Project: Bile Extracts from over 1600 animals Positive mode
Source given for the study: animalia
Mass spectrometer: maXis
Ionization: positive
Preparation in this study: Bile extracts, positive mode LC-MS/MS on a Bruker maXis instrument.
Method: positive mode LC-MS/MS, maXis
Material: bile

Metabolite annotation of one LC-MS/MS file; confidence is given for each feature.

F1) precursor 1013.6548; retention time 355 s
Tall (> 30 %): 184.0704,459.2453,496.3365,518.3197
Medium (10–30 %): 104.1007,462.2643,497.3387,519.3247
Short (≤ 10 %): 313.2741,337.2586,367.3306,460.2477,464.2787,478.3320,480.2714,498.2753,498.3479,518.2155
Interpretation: Ion formula C48H100N2NaO14P2+; adduct and structure open. Class: Glycerophospholipids. Estimated probability 0.96.

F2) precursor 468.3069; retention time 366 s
Tall (> 30 %): 327.2847 [C20H39O3+ loss of C2H8NO4P]
Medium (10–30 %): 184.0737 [C12H10NO+],225.0406,328.2901
Short (≤ 10 %): 95.0817,109.0942,147.1151 [C11H15+],149.1319 [C11H17+],155.0072,161.1265,163.1419,175.1429,183.1017,189.1668,215.1789 [C16H23+],253.2452,296.2948 [C19H38NO+ loss of C3H9O6P],297.2905
Interpretation: Ion formula C22H47NO7P+; adduct and structure open. Class: Glycerophospholipids. Estimated probability 0.99.

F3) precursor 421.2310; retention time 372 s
Tall (> 30 %): 146.9793 [C2H5NaO4P+],221.0508,321.1432 [C12H27NaO6P+ loss of C6H12O],421.2311
Medium (10–30 %): 184.0715 [C9H12O4+•],203.0449
Short (≤ 10 %): 135.1139,141.0824,145.0931,147.9766,179.1442,241.2013,275.1981,322.1055,322.1452,361.3258,379.3301,419.3619
Interpretation: Likely formula C18H39O7P ([M+Na]+, ion C18H39NaO7P+). Class: Organic phosphoric acids and derivatives. Estimated probability 0.93.
Possible structures for C18H39O7P [M+Na]+ (probability): Tri(butoxyethyl)phosphate, CCCCOCCOP(=O)(OCCOCCCC)OCCOCCCC 0.16; not listed 0.84

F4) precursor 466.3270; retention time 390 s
Tall (> 30 %): 294.3127 [C20H40N+ loss of C3H9O6P]
Medium (10–30 %): 295.3164,312.3227 [C20H42NO+ loss of C3H7O5P]
Short (≤ 10 %): 155.0065,296.3172,313.3272,392.2916 [C20H43NO4P+ loss of C3H6O2],448.3177,466.3267 [precursor]
Interpretation: Likely formula C23H48NO6P ([M+H]+, ion C23H49NO6P+). Class: Glycerophospholipids. Estimated probability 0.98.
Possible structures for C23H48NO6P [M+H]+ (probability): CCCCCCCCC=CCCCCCCCCNCCOP(=O)(O)OCC(O)CO (in silico) 0.09; not listed 0.91

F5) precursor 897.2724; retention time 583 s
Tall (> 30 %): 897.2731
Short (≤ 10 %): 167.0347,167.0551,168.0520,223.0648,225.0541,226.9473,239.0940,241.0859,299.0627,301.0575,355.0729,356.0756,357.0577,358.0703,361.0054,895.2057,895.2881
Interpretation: Unknown.

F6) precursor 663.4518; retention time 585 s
Tall (> 30 %): 439.2032 [C26H32O4P+],495.2637 [C30H40O4P+ loss of C12H24],496.2719 [C30H41O4P+•],551.3276 [C34H48O4P+ loss of C8H16]
Medium (10–30 %): 440.2082,552.3300,607.3900 [C38H56O4P+ loss of C4H8]
Short (≤ 10 %): 383.1392 [C22H24O4P+],384.1339,441.2139,497.2709,553.3336,608.3940,609.3913,663.4577
Interpretation: [M+H]+, C42H63O4P, CC(C)(C)c1ccc(OP(=O)(Oc2ccc(C(C)(C)C)cc2C(C)(C)C)Oc2ccc(C(C)(C)C)cc2C(C)(C)C)c(C(C)(C)C)c1, Tris(2,4-di-tert-butylphenyl)phosphate [level 2]. Belongs to Organic acids and derivatives / Organic phosphoric acids and derivatives.
